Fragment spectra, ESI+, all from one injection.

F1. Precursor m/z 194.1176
82.935 2
89.060 6
107.050 4 C7H7O+ (C4H9NO lost)
109.959 2
113.965 1
126.973 1
133.087 1
135.044 50 C8H7O2+ (C3H9N lost)
136.047 4
141.972 4
142.978 4
149.963 2
170.973 9
172.953 4
172.980 2
188.925 3
190.965 1
194.117 100 C11H16NO2+ (precursor)
Annotation?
Ion formula C11H16NO2+; adduct and structure open. RT 520 s.

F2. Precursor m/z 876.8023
81.070 31 C6H9+
83.082 4
83.087 19
85.102 9
93.071 9
95.086 23 C7H11+
97.103 13
109.103 13
111.118 5 C8H15+
121.103 13
123.118 5
135.118 9
239.240 5
265.255 5
577.518 100 C37H69O4+
578.522 39
603.534 51 C39H71O4+
604.538 28
Best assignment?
triacylglycerol; TG 52:2; C55H102O6; [M+NH4]+. RT 454 s.

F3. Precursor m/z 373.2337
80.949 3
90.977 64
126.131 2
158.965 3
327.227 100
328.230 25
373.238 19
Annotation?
Not annotated. RT 463 s.

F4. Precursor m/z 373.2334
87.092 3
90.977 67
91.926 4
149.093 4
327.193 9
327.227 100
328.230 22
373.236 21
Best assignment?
No annotation. RT 457 s.

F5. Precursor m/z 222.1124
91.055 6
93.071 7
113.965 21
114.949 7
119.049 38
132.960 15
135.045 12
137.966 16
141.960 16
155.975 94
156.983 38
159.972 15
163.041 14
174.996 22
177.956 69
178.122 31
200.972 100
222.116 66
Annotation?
Unassigned. RT 510 s.

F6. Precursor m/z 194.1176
82.934 1
89.060 5
93.070 1
107.049 4 C7H7O+ (C4H9NO lost)
109.959 2
113.964 1
133.086 1
135.044 49 C8H7O2+ (C3H9N lost)
136.047 5
141.970 4
142.978 4
149.961 2
170.973 8
172.954 2
172.977 2
188.925 2
190.963 1
194.117 100 C11H16NO2+ (precursor)
What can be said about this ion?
Ion formula C11H16NO2+; adduct and structure open. RT 515 s.

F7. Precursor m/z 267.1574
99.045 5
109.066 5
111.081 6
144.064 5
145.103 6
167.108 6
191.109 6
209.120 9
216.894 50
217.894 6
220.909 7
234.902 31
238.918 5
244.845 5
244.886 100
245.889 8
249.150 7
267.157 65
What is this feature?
No annotation. RT 517 s.

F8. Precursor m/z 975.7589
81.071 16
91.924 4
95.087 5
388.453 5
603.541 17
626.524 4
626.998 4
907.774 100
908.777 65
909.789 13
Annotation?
No annotation. RT 459 s.

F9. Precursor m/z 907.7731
79.055 2
81.070 9 C6H9+
83.086 7 C6H11+
93.071 3
95.086 10 C7H11+
97.102 6 C7H13+
109.102 5 C8H13+
111.118 3
121.101 6 C9H13+
123.118 2
135.117 5 C10H15+
149.134 3
265.256 3
603.534 13
604.538 6
625.517 20 C39H70NaO4+
626.521 10
907.771 100 C57H104NaO6+ (precursor)
What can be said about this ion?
C57H104O6, [M+Na]+: TG 54:3 or an isomer (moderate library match). Compound class: triacylglycerol. Possibly an in-source product of F8. RT 457 s.

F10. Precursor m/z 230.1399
82.065 1
84.045 1
107.061 6 C6H7N2+
124.087 2 C6H10N3+
125.071 1
148.087 25 C8H10N3+ (C4H6N2 lost)
149.071 12
149.090 2
172.087 3 C10H10N3+ (C2H6N2 lost)
184.889 3
189.113 20 C10H13N4+ (C2H3N lost)
190.097 10
190.116 2
191.101 1
213.113 5 C12H13N4+ (NH3 lost)
214.116 1
230.140 100 C12H16N5+ (precursor)
Best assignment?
Ion formula C12H16N5+; adduct and structure open. RT 466 s.

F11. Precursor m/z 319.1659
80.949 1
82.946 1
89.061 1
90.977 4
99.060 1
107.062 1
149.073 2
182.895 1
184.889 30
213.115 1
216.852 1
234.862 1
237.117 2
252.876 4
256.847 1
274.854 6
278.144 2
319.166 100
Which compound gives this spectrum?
No confident match or formula. RT 468 s.

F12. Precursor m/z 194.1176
82.934 5
89.060 11
107.050 5 C7H7O+ (C4H9NO lost)
109.960 4
133.088 3
135.044 51 C8H7O2+ (C3H9N lost)
136.048 4
141.972 10
142.978 10
149.963 4
156.959 2
170.917 3
170.973 21
172.953 8
172.980 3
188.924 6
190.965 3
194.118 100 C11H16NO2+ (precursor)
What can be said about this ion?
Ion formula C11H16NO2+; adduct and structure open. RT 509 s.

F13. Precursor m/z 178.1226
88.023 2
91.055 13 C7H7+ (C4H9NO lost)
92.058 1
98.985 2
105.071 1
113.965 1
119.049 47 C8H7O+ (C3H9N lost)
120.052 4
121.066 1
131.976 2
132.971 2
133.066 2
147.044 6
155.975 4
161.059 3
172.952 5
174.985 3
178.123 100 C11H16NO+ (precursor)
Identity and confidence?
Ion formula C11H16NO+; adduct and structure open. RT 521 s.

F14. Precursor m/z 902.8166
81.069 17 C6H9+
83.085 13 C6H11+
93.069 7 C7H9+
95.085 22 C7H11+
97.100 11 C7H13+
107.086 5 C8H11+
109.101 14 C8H13+
111.117 5 C8H15+
121.101 14 C9H13+
123.117 5 C9H15+
135.117 13 C10H15+
149.132 6 C11H17+
247.242 4
265.252 12 C18H33O+
339.288 4
603.534 100 C39H71O4+
604.538 47
605.542 6
Best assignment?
[M+NH4]+ of TG 54:3, C57H104O6 (rule-based lipid annotation). RT 459 s.

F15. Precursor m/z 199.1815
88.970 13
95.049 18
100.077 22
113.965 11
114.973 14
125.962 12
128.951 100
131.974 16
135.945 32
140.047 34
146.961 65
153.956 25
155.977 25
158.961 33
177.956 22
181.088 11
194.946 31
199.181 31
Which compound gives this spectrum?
No confident match or formula. RT 520 s.

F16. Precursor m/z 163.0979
81.045 33 C4H5N2+ (C4H6N2 lost)
82.053 26
83.061 13 C4H7N2+ (C4H4N2 lost)
95.061 15 C5H7N2+ (C3H4N2 lost)
97.076 11 C5H9N2+ (C3H2N2 lost)
105.034 11
107.061 8 C6H7N2+ (C2H4N2 lost)
121.064 6
121.076 9 C7H9N2+ (CH2N2 lost)
122.071 84 C6H8N3+ (C2H3N lost)
123.067 7
123.079 31
123.092 6
124.087 12 C6H10N3+ (C2HN lost)
136.087 36 C7H10N3+ (HCN lost)
140.082 10
148.087 9
163.098 100 C8H11N4+ (precursor)
Annotation?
Ion formula C8H11N4+; adduct and structure open. RT 462 s.

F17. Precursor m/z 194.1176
82.935 2
89.060 7
107.050 3 C7H7O+ (C4H9NO lost)
109.960 2
113.965 2
133.087 1
135.044 50 C8H7O2+ (C3H9N lost)
136.048 4
141.972 4
142.978 5
149.098 1
149.963 1
156.959 1
170.973 11
172.953 3
172.980 1
188.925 3
194.118 100 C11H16NO2+ (precursor)
Identity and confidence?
Ion formula C11H16NO2+; adduct and structure open. RT 525 s.

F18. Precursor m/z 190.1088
80.050 14 C5H6N+
81.045 5 C4H5N2+
107.061 19 C6H7N2+ (C3H5N3 lost)
108.056 14 C5H6N3+ (C4H6N2 lost)
109.076 11 C6H9N2+ (C3H3N3 lost)
110.072 15 C5H8N3+ (C4H4N2 lost)
111.080 7
122.071 11 C6H8N3+ (C3H4N2 lost)
124.087 14 C6H10N3+ (C3H2N2 lost)
148.087 27 C8H10N3+ (CH2N2 lost)
149.082 100 C7H9N4+ (C2H3N lost)
150.089 11
150.103 8 C8H12N3+ (CN2 lost)
151.097 8 C7H11N4+ (C2HN lost)
163.098 8 C8H11N4+ (HCN lost)
173.082 12 C9H9N4+ (NH3 lost)
175.098 6
190.109 31 C9H12N5+ (precursor)
Identity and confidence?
Ion formula C9H12N5+; adduct and structure open. RT 459 s.

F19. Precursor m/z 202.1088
79.030 5 C4H3N2+
81.045 3
93.045 7 C5H5N2+
95.061 4
120.056 18 C6H6N3+ (C4H6N2 lost)
121.064 4
122.072 5 C6H8N3+ (C4H4N2 lost)
124.087 3
134.071 7 C7H8N3+ (C3H4N2 lost)
135.066 5
136.087 6 C7H10N3+ (C3H2N2 lost)
149.082 3
161.082 100 C8H9N4+ (C2H3N lost)
162.087 9
163.098 5 C8H11N4+ (C2HN lost)
175.098 4 C9H11N4+ (HCN lost)
179.093 12
202.109 31 C10H12N5+ (precursor)
What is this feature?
Ion formula C10H12N5+; adduct and structure open. RT 457 s.

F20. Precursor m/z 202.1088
79.030 5 C4H3N2+
93.046 8
119.062 5
120.056 19 C6H6N3+ (C4H6N2 lost)
121.064 5
122.071 9 C6H8N3+ (C4H4N2 lost)
134.071 10 C7H8N3+ (C3H4N2 lost)
135.067 9
136.089 10
160.089 5
161.082 100 C8H9N4+ (C2H3N lost)
162.079 5
162.091 11
162.105 5
163.100 9
175.098 9 C9H11N4+ (HCN lost)
179.093 9
202.109 39 C10H12N5+ (precursor)
Which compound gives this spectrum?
Ion formula C10H12N5+; adduct and structure open. RT 463 s.

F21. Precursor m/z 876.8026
81.071 26 C6H9+
83.086 27 C6H11+
85.102 7 C6H13+
93.071 5
95.086 39 C7H11+
97.066 5
97.102 17
109.101 23 C8H13+
117.092 5 C6H13O2+
121.103 12
123.118 11
135.117 7 C10H15+
247.245 5
265.255 6
577.518 100 C37H69O4+
578.523 44
603.534 69 C39H71O4+
604.541 26
Best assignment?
triacylglycerol; TG 52:2; C55H102O6; [M+NH4]+. Sum composition; the individual chains are not resolved. RT 461 s.

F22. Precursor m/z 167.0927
83.061 2
85.077 2
97.076 2
98.072 2
109.076 6 C6H9N2+ (CH2N2O lost)
110.072 3
111.092 4
112.087 2
122.071 3
123.092 2
124.087 12 C6H10N3+ (HNCO lost)
125.082 100 C5H9N4+ (C2H2O lost)
125.107 2
126.066 2
126.086 6
126.102 3
150.102 8
167.092 14 C7H11N4O+ (precursor)
Annotation?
C7H11N4O+; most likely C7H10N4O as [M+H]+. No structure assigned. Class: Organonitrogen compounds. RT 454 s.
Possible structures for C7H10N4O [M+H]+ (probability): 6% CC(=O)Nc1nc(C)nc(C)n1 (in silico) | 5% CC(=O)Nc1nnc(C)c(C)n1 (in silico) | 4% N-[6-(methylamino)pyrimidin-4-yl]acetamide, CNc1cc(NC(C)=O)ncn1 | 85% other

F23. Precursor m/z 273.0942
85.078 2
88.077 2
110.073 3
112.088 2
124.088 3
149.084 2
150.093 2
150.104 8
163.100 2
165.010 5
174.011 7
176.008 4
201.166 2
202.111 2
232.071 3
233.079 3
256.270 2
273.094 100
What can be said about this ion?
No confident match or formula. RT 462 s.

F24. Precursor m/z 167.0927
83.061 2
97.076 3
98.072 2
109.076 7 C6H9N2+ (CH2N2O lost)
110.072 3
111.092 4
112.088 2
122.071 3
123.092 2
124.087 12 C6H10N3+ (HNCO lost)
125.082 100 C5H9N4+ (C2H2O lost)
125.107 2
126.066 2
126.086 6
126.102 3
150.066 2
150.103 8
167.092 14 C7H11N4O+ (precursor)
What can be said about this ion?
C7H11N4O+; most likely C7H10N4O as [M+H]+. No structure assigned. Class: Organonitrogen compounds. RT 460 s.
Possible structures for C7H10N4O [M+H]+ (probability): 6% CC(=O)Nc1nc(C)nc(C)n1 (in silico) | 5% CC(=O)Nc1nnc(C)c(C)n1 (in silico) | 4% N-[6-(methylamino)pyrimidin-4-yl]acetamide, CNc1cc(NC(C)=O)ncn1 | 85% other

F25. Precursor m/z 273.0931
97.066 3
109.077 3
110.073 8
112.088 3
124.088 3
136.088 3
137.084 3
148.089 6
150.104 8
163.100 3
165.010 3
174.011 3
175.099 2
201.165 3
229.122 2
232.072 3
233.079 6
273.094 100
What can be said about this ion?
No confident match or formula. RT 456 s.

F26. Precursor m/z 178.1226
88.023 2
91.055 13 C7H7+ (C4H9NO lost)
98.985 3
113.965 1
119.049 46 C8H7O+ (C3H9N lost)
120.054 3
121.066 1
132.961 1
132.971 2
133.066 2
141.960 2
147.044 10
154.943 2
155.975 4
161.059 4
172.952 6
174.985 3
178.123 100 C11H16NO+ (precursor)
Which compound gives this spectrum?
Ion formula C11H16NO+; adduct and structure open. RT 526 s.

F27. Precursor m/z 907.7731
79.056 3
81.070 7 C6H9+
83.086 7 C6H11+
93.071 4
95.086 10 C7H11+
97.103 7
107.087 3
109.102 7 C8H13+
121.101 6 C9H13+
123.118 2 C9H15+
135.117 5 C10H15+
149.135 3
265.257 3
603.534 15
604.536 4
625.517 22 C39H70NaO4+
626.520 10
907.771 100 C57H104NaO6+ (precursor)
What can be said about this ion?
Tentative: TG 54:3 (C57H104O6, [M+Na]+). Sum composition; the individual chains are not resolved. Belongs to triacylglycerol. RT 463 s.

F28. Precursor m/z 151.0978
82.066 5 C5H8N+ (C2H3N3 lost)
83.061 13 C4H7N2+ (C3H4N2 lost)
84.056 6 C3H6N3+ (C4H5N lost)
85.077 5 C4H9N2+ (C3H2N2 lost)
88.005 5
95.061 11 C5H7N2+ (C2H4N2 lost)
97.076 9 C5H9N2+ (C2H2N2 lost)
109.076 22 C6H9N2+ (CH2N2 lost)
110.072 64 C5H8N3+ (C2H3N lost)
111.079 100
111.091 21 C6H11N2+ (CN2 lost)
112.088 29 C5H10N3+ (C2HN lost)
122.071 7 C6H8N3+ (CH3N lost)
124.087 19 C6H10N3+ (HCN lost)
134.071 13 C7H8N3+ (NH3 lost)
135.091 7
136.087 12
151.098 91 C7H11N4+ (precursor)
Which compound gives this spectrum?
Ion formula C7H11N4+; adduct and structure open. RT 454 s.

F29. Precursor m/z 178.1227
88.023 3
91.055 13 C7H7+ (C4H9NO lost)
98.986 3
113.965 2
119.049 44 C8H7O+ (C3H9N lost)
120.054 4
121.066 3
131.976 2
132.971 3
133.067 2
147.044 9
150.982 2
154.943 2
155.975 7
161.059 5
172.952 7
174.987 3
178.122 100 C11H16NO+ (precursor)
What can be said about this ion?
Ion formula C11H16NO+; adduct and structure open. RT 515 s.

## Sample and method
Listed for the study as a whole: Homo sapiens, environmental samples
Acquired on: Orbitrap (Q-Exactive)
Study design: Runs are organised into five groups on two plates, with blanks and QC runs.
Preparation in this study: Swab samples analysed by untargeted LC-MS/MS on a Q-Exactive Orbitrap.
Material: swab
MassIVE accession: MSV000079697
